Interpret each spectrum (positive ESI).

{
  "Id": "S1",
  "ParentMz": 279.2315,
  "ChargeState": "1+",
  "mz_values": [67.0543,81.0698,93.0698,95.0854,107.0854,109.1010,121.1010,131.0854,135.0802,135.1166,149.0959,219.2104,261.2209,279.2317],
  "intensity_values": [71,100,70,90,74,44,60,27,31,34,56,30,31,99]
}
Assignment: Composition C18H31O2+; not identified further. Class: Fatty Acyls. It comes off at 5.7 min.
Assigned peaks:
67.0543: C5H7+
81.0698: C6H9+
93.0698: C7H9+
95.0854: C7H11+
107.0854: C8H11+
109.1010: C8H13+
131.0854: C10H11+
135.0802: C9H11O+
135.1166: C10H15+
149.0959: C10H13O+
219.2104: C16H27+ (C2H4O2 lost)
261.2209: C18H29O+ (H2O lost)
279.2317: C18H31O2+ (precursor)

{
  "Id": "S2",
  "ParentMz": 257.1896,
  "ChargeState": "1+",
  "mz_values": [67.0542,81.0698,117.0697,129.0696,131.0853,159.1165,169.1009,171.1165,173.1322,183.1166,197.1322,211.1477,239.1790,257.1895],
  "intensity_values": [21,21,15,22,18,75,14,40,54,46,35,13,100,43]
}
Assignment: Composition C18H25O+; not identified further. It comes off at 5.7 min.
Assigned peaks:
67.0542: C5H7+
81.0698: C6H9+
117.0697: C9H9+
129.0696: C10H9+
131.0853: C10H11+
159.1165: C12H15+ (C6H10O lost)
169.1009: C13H13+ (C5H12O lost)
171.1165: C13H15+ (C5H10O lost)
173.1322: C13H17+ (C5H8O lost)
183.1166: C14H15+ (C4H10O lost)
197.1322: C15H17+ (C3H8O lost)
211.1477: C16H19+ (C2H6O lost)
239.1790: C18H23+ (H2O lost)
257.1895: C18H25O+ (precursor)

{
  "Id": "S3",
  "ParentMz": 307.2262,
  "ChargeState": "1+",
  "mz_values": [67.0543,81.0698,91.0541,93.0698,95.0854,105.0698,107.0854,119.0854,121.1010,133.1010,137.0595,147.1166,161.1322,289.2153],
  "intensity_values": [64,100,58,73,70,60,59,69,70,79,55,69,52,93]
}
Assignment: Composition C19H31O3+; not identified further. It comes off at 5.7 min.
Assigned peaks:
67.0543: C5H7+
81.0698: C6H9+
91.0541: C7H7+
93.0698: C7H9+
95.0854: C7H11+
105.0698: C8H9+
107.0854: C8H11+
119.0854: C9H11+
133.1010: C10H13+
137.0595: C8H9O2+
147.1166: C11H15+
161.1322: C12H17+
289.2153: C19H29O2+ (H2O lost)

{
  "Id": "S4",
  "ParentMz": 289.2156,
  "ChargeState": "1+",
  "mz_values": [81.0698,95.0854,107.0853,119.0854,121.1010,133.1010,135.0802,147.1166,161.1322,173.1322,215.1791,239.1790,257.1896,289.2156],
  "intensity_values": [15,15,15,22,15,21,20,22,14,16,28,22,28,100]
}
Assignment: Composition C19H29O2+; not identified further. It comes off at 5.7 min.
Assigned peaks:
81.0698: C6H9+
95.0854: C7H11+
107.0853: C8H11+
119.0854: C9H11+
133.1010: C10H13+
135.0802: C9H11O+
147.1166: C11H15+
161.1322: C12H17+
173.1322: C13H17+
215.1791: C16H23+ (C3H6O2 lost)
239.1790: C18H23+ (CH6O2 lost)
257.1896: C18H25O+ (CH4O lost)
289.2156: C19H29O2+ (precursor)

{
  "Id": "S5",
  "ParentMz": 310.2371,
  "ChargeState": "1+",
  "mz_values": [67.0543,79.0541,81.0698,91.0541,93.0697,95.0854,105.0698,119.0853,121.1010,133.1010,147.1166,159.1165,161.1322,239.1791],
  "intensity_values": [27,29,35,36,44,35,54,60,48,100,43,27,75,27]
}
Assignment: Composition C18H32NO3+; not identified further. It comes off at 5.7 min.
Assigned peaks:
67.0543: C5H7+
79.0541: C6H7+
81.0698: C6H9+
91.0541: C7H7+
93.0697: C7H9+
95.0854: C7H11+
105.0698: C8H9+
119.0853: C9H11+
133.1010: C10H13+
147.1166: C11H15+
159.1165: C12H15+
161.1322: C12H17+
239.1791: C18H23+ (H9NO3 lost)

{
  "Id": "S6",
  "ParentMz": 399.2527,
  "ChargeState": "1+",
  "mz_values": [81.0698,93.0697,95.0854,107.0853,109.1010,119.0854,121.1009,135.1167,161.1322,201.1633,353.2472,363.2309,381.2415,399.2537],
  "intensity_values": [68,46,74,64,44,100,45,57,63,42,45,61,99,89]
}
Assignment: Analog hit: terpestacin | CC1=CCC2(C)C(=O)C(O)=C(C(C)CO)C2CC=C(C)C(O)CCC(C)=CCC1 | [M+H-H2O]+ | delta +13.9793 | +O -H2. Ion formula C25H35O4+. Most simply CH2 oxidized to a carbonyl, position undetermined. The formula is firmer than the structure. It comes off at 5.8 min.
Assigned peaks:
81.0698: C6H9+
93.0697: C7H9+
95.0854: C7H11+
107.0853: C8H11+
109.1010: C8H13+
119.0854: C9H11+
135.1167: C10H15+
161.1322: C12H17+
201.1633: C15H21+
363.2309: C25H31O2+ (2 H2O lost)
381.2415: C25H33O3+ (H2O lost)
399.2537: C25H35O4+ (precursor)

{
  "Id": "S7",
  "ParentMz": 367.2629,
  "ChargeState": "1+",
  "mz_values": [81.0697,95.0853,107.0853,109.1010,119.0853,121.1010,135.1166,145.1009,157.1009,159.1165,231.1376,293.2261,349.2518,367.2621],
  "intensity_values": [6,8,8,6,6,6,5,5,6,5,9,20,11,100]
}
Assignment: Composition C25H35O2+; not identified further. It comes off at 5.8 min.
Assigned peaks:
81.0697: C6H9+
95.0853: C7H11+
107.0853: C8H11+
109.1010: C8H13+
119.0853: C9H11+
135.1166: C10H15+
145.1009: C11H13+
157.1009: C12H13+
159.1165: C12H15+
231.1376: C15H19O2+
293.2261: C22H29+ (C3H6O2 lost)
349.2518: C25H33O+ (H2O lost)
367.2621: C25H35O2+ (precursor)

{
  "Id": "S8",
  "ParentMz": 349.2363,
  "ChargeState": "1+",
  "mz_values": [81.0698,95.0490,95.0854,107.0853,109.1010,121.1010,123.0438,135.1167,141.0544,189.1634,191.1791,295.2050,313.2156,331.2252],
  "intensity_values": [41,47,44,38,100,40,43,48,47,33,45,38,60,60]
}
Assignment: Composition C21H33O4+; not identified further. Class: Prenol lipids. It comes off at 5.8 min.
Assigned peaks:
81.0698: C6H9+
95.0490: C6H7O+
95.0854: C7H11+
107.0853: C8H11+
109.1010: C8H13+
123.0438: C7H7O2+
135.1167: C10H15+
141.0544: C7H9O3+
189.1634: C14H21+
191.1791: C14H23+
295.2050: C21H27O+ (3 H2O lost)
313.2156: C21H29O2+ (2 H2O lost)
331.2252: C21H31O3+ (H2O lost)

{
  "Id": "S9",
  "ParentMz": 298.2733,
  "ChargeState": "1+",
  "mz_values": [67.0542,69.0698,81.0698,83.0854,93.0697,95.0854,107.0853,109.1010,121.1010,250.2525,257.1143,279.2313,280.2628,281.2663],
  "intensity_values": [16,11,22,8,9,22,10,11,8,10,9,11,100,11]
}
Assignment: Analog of SPB 17:1;O2; mass difference +12.0000, +C. Ion C18H36NO2+, neutral C18H35NO2. The link is tentative. It comes off at 5.8 min.
Assigned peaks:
67.0542: C5H7+
69.0698: C5H9+
81.0698: C6H9+
83.0854: C6H11+
93.0697: C7H9+
95.0854: C7H11+
107.0853: C8H11+
109.1010: C8H13+
250.2525: C17H32N+ (CH4O2 lost)
280.2628: C18H34NO+ (H2O lost)

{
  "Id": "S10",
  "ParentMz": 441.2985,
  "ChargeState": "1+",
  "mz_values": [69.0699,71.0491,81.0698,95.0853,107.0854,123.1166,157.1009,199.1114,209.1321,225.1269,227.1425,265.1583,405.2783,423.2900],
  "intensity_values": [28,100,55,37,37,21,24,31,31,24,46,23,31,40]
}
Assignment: Composition C28H41O4+; not identified further. It comes off at 5.8 min.
Assigned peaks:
69.0699: C5H9+
71.0491: C4H7O+
81.0698: C6H9+
95.0853: C7H11+
107.0854: C8H11+
123.1166: C9H15+
157.1009: C12H13+
199.1114: C14H15O+
209.1321: C16H17+
225.1269: C16H17O+
227.1425: C16H19O+
265.1583: C19H21O+
405.2783: C28H37O2+ (2 H2O lost)
423.2900: C28H39O3+ (H2O lost)

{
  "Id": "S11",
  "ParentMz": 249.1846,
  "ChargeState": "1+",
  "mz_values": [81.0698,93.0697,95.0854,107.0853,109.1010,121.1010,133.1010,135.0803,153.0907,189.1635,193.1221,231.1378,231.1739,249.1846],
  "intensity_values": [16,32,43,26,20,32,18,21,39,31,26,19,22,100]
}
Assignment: Composition C16H25O2+; not identified further. It comes off at 5.8 min.
Assigned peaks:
81.0698: C6H9+
93.0697: C7H9+
95.0854: C7H11+
107.0853: C8H11+
109.1010: C8H13+
133.1010: C10H13+
135.0803: C9H11O+
153.0907: C9H13O2+ (C7H12 lost)
189.1635: C14H21+ (C2H4O2 lost)
193.1221: C12H17O2+ (C4H8 lost)
231.1739: C16H23O+ (H2O lost)
249.1846: C16H25O2+ (precursor)

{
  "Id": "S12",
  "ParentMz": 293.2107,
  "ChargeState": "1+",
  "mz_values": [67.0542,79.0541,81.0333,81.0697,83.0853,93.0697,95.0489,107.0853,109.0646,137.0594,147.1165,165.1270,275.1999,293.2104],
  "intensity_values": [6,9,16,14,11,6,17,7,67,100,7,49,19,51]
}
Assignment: Composition C18H29O3+; not identified further. It comes off at 5.9 min.
Assigned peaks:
67.0542: C5H7+
79.0541: C6H7+
81.0333: C5H5O+
81.0697: C6H9+
83.0853: C6H11+
93.0697: C7H9+
95.0489: C6H7O+
107.0853: C8H11+
109.0646: C7H9O+
137.0594: C8H9O2+
147.1165: C11H15+
165.1270: C11H17O+
275.1999: C18H27O2+ (H2O lost)
293.2104: C18H29O3+ (precursor)

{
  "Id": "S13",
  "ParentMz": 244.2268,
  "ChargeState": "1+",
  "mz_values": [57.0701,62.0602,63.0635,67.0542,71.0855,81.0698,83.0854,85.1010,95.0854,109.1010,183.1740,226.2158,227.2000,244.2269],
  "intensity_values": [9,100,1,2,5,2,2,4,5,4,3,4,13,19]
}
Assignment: [M+H]+ of N-lauroylethanolamine (C14H29NO2); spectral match. C(C)CCCCCCCCCC(=O)NCCO In shorthand, NAE 12:0. Chain isomers are possible. Compound class: Organic nitrogen compounds / Organonitrogen compounds. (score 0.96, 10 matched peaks). It comes off at 5.9 min.
Assigned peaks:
57.0701: C4H9+
62.0602: C2H8NO+
67.0542: C5H7+
71.0855: C5H11+
81.0698: C6H9+
95.0854: C7H11+
109.1010: C8H13+
183.1740: C12H23O+ (C2H7NO lost)
226.2158: C14H28NO+ (H2O lost)
227.2000: C14H27O2+ (NH3 lost)
244.2269: C14H30NO2+ (precursor)

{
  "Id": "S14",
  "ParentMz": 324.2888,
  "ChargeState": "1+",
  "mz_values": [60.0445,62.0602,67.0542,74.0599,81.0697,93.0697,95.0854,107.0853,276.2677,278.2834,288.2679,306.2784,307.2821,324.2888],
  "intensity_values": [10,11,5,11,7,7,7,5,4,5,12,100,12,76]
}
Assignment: Composition C20H38NO2+; not identified further. It comes off at 5.9 min.
Assigned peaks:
60.0445: C2H6NO+
62.0602: C2H8NO+
67.0542: C5H7+
74.0599: C3H8NO+
81.0697: C6H9+
93.0697: C7H9+
95.0854: C7H11+
107.0853: C8H11+
276.2677: C19H34N+ (CH4O2 lost)
278.2834: C19H36N+ (CH2O2 lost)
288.2679: C20H34N+ (2 H2O lost)
306.2784: C20H36NO+ (H2O lost)
324.2888: C20H38NO2+ (precursor)

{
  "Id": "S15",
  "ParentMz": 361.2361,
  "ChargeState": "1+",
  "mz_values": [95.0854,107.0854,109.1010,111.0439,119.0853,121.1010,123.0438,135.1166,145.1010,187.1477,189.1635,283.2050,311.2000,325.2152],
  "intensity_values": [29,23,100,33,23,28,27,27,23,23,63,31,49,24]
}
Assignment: Composition C22H33O4+; not identified further. Class: Prenol lipids. It comes off at 5.9 min.
Assigned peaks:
95.0854: C7H11+
107.0854: C8H11+
109.1010: C8H13+
111.0439: C6H7O2+
119.0853: C9H11+
123.0438: C7H7O2+
135.1166: C10H15+
145.1010: C11H13+
187.1477: C14H19+
189.1635: C14H21+
283.2050: C20H27O+ (C2H6O3 lost)
311.2000: C21H27O2+ (CH6O2 lost)
325.2152: C22H29O2+ (2 H2O lost)

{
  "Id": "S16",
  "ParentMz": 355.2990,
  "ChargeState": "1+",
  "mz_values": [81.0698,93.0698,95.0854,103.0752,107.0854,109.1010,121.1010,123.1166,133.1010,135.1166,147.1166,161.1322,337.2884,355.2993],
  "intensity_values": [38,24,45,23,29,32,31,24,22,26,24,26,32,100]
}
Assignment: Composition C25H39O+; not identified further. It comes off at 5.9 min.
Assigned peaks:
81.0698: C6H9+
93.0698: C7H9+
95.0854: C7H11+
107.0854: C8H11+
109.1010: C8H13+
123.1166: C9H15+
133.1010: C10H13+
135.1166: C10H15+
147.1166: C11H15+
161.1322: C12H17+
337.2884: C25H37+ (H2O lost)
355.2993: C25H39O+ (precursor)

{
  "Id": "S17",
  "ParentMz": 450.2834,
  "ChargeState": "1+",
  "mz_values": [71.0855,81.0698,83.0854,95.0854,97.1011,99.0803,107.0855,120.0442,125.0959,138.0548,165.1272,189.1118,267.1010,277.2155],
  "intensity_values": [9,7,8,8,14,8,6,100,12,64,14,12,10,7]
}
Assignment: C25H40NO6+; most likely C25H39NO6 as [M+H]+. No structure assigned. It comes off at 5.9 min.
Assigned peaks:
71.0855: C5H11+
81.0698: C6H9+
83.0854: C6H11+
95.0854: C7H11+
97.1011: C7H13+
99.0803: C6H11O+
107.0855: C8H11+
120.0442: C7H6NO+
125.0959: C8H13O+
138.0548: C7H8NO2+
165.1272: C11H17O+
189.1118: C9H17O4+
277.2155: C18H29O2+

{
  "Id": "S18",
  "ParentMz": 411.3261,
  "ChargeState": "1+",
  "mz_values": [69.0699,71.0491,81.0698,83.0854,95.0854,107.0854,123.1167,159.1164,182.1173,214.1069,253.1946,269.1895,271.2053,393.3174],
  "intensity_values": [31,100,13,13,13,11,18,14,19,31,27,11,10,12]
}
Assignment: Composition C28H43O2+; not identified further. Class: Steroids and steroid derivatives. It comes off at 5.9 min.
Assigned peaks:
69.0699: C5H9+
71.0491: C4H7O+
81.0698: C6H9+
83.0854: C6H11+
95.0854: C7H11+
107.0854: C8H11+
123.1167: C9H15+
159.1164: C12H15+
253.1946: C19H25+
269.1895: C19H25O+
271.2053: C19H27O+

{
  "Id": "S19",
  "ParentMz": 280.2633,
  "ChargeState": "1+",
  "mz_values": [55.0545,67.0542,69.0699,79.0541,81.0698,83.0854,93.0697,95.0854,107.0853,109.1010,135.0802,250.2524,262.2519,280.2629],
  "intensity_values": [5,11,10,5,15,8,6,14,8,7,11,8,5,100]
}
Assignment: Composition C18H34NO+; not identified further. It comes off at 5.9 min.
Assigned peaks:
55.0545: C4H7+
67.0542: C5H7+
69.0699: C5H9+
79.0541: C6H7+
81.0698: C6H9+
83.0854: C6H11+
93.0697: C7H9+
95.0854: C7H11+
107.0853: C8H11+
109.1010: C8H13+
135.0802: C9H11O+
250.2524: C17H32N+ (CH2O lost)
262.2519: C18H32N+ (H2O lost)
280.2629: C18H34NO+ (precursor)

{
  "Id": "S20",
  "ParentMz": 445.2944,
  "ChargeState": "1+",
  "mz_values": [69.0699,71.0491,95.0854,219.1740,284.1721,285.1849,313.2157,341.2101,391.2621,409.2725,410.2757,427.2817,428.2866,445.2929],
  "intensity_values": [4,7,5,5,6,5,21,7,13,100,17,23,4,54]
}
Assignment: Composition C27H41O5+; not identified further. It comes off at 6.0 min.
Assigned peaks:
69.0699: C5H9+
71.0491: C4H7O+
95.0854: C7H11+
219.1740: C15H23O+
285.1849: C19H25O2+
313.2157: C21H29O2+
341.2101: C22H29O3+
391.2621: C27H35O2+ (3 H2O lost)
409.2725: C27H37O3+ (2 H2O lost)
445.2929: C27H41O5+ (precursor)

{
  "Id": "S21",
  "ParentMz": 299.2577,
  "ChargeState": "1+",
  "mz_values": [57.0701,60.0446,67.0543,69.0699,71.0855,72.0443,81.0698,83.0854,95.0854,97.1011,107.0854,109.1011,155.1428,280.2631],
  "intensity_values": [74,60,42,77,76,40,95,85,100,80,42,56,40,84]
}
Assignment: Composition C18H35O3+; not identified further. It comes off at 6.0 min.
Assigned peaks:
57.0701: C4H9+
67.0543: C5H7+
69.0699: C5H9+
71.0855: C5H11+
81.0698: C6H9+
83.0854: C6H11+
95.0854: C7H11+
97.1011: C7H13+
107.0854: C8H11+
109.1011: C8H13+
155.1428: C10H19O+

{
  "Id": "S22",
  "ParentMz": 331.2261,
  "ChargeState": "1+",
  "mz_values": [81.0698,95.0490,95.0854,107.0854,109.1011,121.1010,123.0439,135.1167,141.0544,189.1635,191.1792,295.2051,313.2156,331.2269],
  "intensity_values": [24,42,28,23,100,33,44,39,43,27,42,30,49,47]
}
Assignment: C21H31O3+; most likely C21H30O3 as [M+H]+. No structure assigned. Class: Prenol lipids. It comes off at 6.1 min.
Assigned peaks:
81.0698: C6H9+
95.0490: C6H7O+
95.0854: C7H11+
107.0854: C8H11+
109.1011: C8H13+
123.0439: C7H7O2+
135.1167: C10H15+
141.0544: C7H9O3+
189.1635: C14H21+
191.1792: C14H23+
295.2051: C21H27O+ (2 H2O lost)
313.2156: C21H29O2+ (H2O lost)
331.2269: C21H31O3+ (precursor)

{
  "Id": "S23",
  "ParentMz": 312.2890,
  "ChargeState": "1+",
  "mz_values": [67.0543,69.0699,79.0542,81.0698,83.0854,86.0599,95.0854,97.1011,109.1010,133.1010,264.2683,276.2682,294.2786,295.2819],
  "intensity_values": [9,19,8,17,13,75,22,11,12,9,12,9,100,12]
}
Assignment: Composition C19H38NO2+; not identified further. It comes off at 6.1 min.
Assigned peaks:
67.0543: C5H7+
69.0699: C5H9+
79.0542: C6H7+
81.0698: C6H9+
83.0854: C6H11+
86.0599: C4H8NO+
95.0854: C7H11+
97.1011: C7H13+
109.1010: C8H13+
133.1010: C10H13+
264.2683: C18H34N+ (CH4O2 lost)
276.2682: C19H34N+ (2 H2O lost)
294.2786: C19H36NO+ (H2O lost)

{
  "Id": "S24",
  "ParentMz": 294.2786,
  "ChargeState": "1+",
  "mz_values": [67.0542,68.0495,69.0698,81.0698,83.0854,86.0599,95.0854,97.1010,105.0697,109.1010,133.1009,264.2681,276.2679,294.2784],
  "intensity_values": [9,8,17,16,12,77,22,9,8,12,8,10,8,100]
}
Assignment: Composition C19H36NO+; not identified further. It comes off at 6.1 min.
Assigned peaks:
67.0542: C5H7+
68.0495: C4H6N+
69.0698: C5H9+
81.0698: C6H9+
83.0854: C6H11+
86.0599: C4H8NO+
95.0854: C7H11+
97.1010: C7H13+
105.0697: C8H9+
109.1010: C8H13+
133.1009: C10H13+
264.2681: C18H34N+ (CH2O lost)
276.2679: C19H34N+ (H2O lost)
294.2784: C19H36NO+ (precursor)

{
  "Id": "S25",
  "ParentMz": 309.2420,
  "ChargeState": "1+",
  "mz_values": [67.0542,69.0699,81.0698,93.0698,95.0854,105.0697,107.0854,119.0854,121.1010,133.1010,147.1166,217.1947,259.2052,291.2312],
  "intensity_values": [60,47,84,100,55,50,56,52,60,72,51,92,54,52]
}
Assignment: Composition C19H33O3+; not identified further. It comes off at 6.1 min.
Assigned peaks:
67.0542: C5H7+
69.0699: C5H9+
81.0698: C6H9+
93.0698: C7H9+
95.0854: C7H11+
105.0697: C8H9+
107.0854: C8H11+
119.0854: C9H11+
133.1010: C10H13+
147.1166: C11H15+
217.1947: C16H25+ (C3H8O3 lost)
259.2052: C18H27O+ (CH6O2 lost)
291.2312: C19H31O2+ (H2O lost)

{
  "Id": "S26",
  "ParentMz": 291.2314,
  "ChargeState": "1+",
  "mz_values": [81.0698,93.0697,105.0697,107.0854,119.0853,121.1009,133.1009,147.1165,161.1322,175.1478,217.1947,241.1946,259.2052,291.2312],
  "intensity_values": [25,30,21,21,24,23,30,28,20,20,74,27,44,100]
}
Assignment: Composition C19H31O2+; not identified further. It comes off at 6.1 min.
Assigned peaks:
81.0698: C6H9+
93.0697: C7H9+
105.0697: C8H9+
107.0854: C8H11+
119.0853: C9H11+
133.1009: C10H13+
147.1165: C11H15+
161.1322: C12H17+
175.1478: C13H19+
217.1947: C16H25+ (C3H6O2 lost)
241.1946: C18H25+ (CH6O2 lost)
259.2052: C18H27O+ (CH4O lost)
291.2312: C19H31O2+ (precursor)

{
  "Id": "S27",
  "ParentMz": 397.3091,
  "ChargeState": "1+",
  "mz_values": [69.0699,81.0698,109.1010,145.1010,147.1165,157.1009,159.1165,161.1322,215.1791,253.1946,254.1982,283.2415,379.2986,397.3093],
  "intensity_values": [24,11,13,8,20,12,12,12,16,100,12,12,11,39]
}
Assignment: Composition C27H41O2+; not identified further. It comes off at 6.1 min.
Assigned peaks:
69.0699: C5H9+
81.0698: C6H9+
109.1010: C8H13+
145.1010: C11H13+
147.1165: C11H15+
157.1009: C12H13+
159.1165: C12H15+
161.1322: C12H17+
215.1791: C16H23+
253.1946: C19H25+
283.2415: C21H31+
379.2986: C27H39O+ (H2O lost)
397.3093: C27H41O2+ (precursor)

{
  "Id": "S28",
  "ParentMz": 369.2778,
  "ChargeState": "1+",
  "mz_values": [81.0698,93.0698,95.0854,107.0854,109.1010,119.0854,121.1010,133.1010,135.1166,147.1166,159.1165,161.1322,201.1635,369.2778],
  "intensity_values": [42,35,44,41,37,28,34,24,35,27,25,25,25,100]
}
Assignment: Composition C25H37O2+; not identified further. It comes off at 6.1 min.
Assigned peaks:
81.0698: C6H9+
93.0698: C7H9+
95.0854: C7H11+
107.0854: C8H11+
109.1010: C8H13+
119.0854: C9H11+
133.1010: C10H13+
135.1166: C10H15+
147.1166: C11H15+
159.1165: C12H15+
161.1322: C12H17+
201.1635: C15H21+
369.2778: C25H37O2+ (precursor)

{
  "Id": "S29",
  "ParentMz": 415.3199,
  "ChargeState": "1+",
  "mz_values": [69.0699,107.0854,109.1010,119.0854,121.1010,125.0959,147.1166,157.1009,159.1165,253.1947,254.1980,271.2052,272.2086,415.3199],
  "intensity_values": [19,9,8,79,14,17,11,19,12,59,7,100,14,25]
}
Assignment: Tentative: diosgenin (C27H42O3, [M+H]+), CC1CCC2(OC1)OC1CC3C4CC=C5CC(O)CCC5(C)C4CCC3(C)C1C2C, or a close isomer. Belongs to Prenol lipids. It comes off at 6.1 min.
Assigned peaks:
107.0854: C8H11+
109.1010: C8H13+
119.0854: C9H11+
147.1166: C11H15+
157.1009: C12H13+
159.1165: C12H15+
253.1947: C19H25+
271.2052: C19H27O+
415.3199: C27H43O3+ (precursor)

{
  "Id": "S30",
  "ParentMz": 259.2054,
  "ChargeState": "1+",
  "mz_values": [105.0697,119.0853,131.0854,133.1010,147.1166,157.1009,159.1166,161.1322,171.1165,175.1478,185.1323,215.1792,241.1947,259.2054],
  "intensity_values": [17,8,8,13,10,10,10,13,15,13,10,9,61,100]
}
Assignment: Composition C18H27O+; not identified further. Class: Fatty Acyls. Possibly an in-source product of S25. It comes off at 6.1 min.
Assigned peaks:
105.0697: C8H9+
119.0853: C9H11+
131.0854: C10H11+
133.1010: C10H13+
147.1166: C11H15+
157.1009: C12H13+
159.1166: C12H15+
161.1322: C12H17+ (C6H10O lost)
171.1165: C13H15+ (C5H12O lost)
175.1478: C13H19+ (C5H8O lost)
185.1323: C14H17+ (C4H10O lost)
215.1792: C16H23+ (C2H4O lost)
241.1947: C18H25+ (H2O lost)
259.2054: C18H27O+ (precursor)

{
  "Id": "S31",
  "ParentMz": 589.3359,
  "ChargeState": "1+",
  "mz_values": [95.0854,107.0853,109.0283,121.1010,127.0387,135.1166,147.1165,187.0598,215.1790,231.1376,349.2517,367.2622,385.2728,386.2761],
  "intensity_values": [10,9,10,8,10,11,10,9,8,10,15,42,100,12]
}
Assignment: C33H49O9+; most likely C33H48O9 as [M+H]+. No structure assigned. It comes off at 6.1 min.
Assigned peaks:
95.0854: C7H11+
107.0853: C8H11+
109.0283: C6H5O2+
127.0387: C6H7O3+
135.1166: C10H15+
147.1165: C11H15+
187.0598: C8H11O5+
215.1790: C16H23+
231.1376: C15H19O2+
349.2517: C25H33O+
367.2622: C25H35O2+
385.2728: C25H37O3+

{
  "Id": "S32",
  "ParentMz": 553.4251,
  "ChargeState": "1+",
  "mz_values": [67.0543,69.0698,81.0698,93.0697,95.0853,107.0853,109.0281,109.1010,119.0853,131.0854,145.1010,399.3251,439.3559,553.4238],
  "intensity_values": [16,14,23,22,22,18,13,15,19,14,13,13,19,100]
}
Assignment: Composition C36H57O4+; not identified further. It comes off at 6.1 min.
Assigned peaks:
67.0543: C5H7+
69.0698: C5H9+
81.0698: C6H9+
93.0697: C7H9+
95.0853: C7H11+
107.0853: C8H11+
109.0281: C6H5O2+
109.1010: C8H13+
119.0853: C9H11+
131.0854: C10H11+
145.1010: C11H13+
399.3251: C27H43O2+
439.3559: C30H47O2+
553.4238: C36H57O4+ (precursor)

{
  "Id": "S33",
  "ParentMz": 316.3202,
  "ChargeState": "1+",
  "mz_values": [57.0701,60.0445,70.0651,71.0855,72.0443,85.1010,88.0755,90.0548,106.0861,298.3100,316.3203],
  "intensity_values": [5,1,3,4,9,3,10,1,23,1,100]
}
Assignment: Composition C19H42NO2+; not identified further. It comes off at 6.1 min.
Assigned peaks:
57.0701: C4H9+
71.0855: C5H11+
85.1010: C6H13+
298.3100: C19H40NO+ (H2O lost)
316.3203: C19H42NO2+ (precursor)

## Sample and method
Organism or sample type: Alternaria
Acquired on: Q Exactive
Study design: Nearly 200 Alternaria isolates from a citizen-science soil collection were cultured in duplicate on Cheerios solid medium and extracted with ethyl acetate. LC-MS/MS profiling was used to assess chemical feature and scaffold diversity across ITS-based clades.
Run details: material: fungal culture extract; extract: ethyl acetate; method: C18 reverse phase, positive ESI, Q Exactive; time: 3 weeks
Title: Chemical and Genetic Fungal Diversity
MassIVE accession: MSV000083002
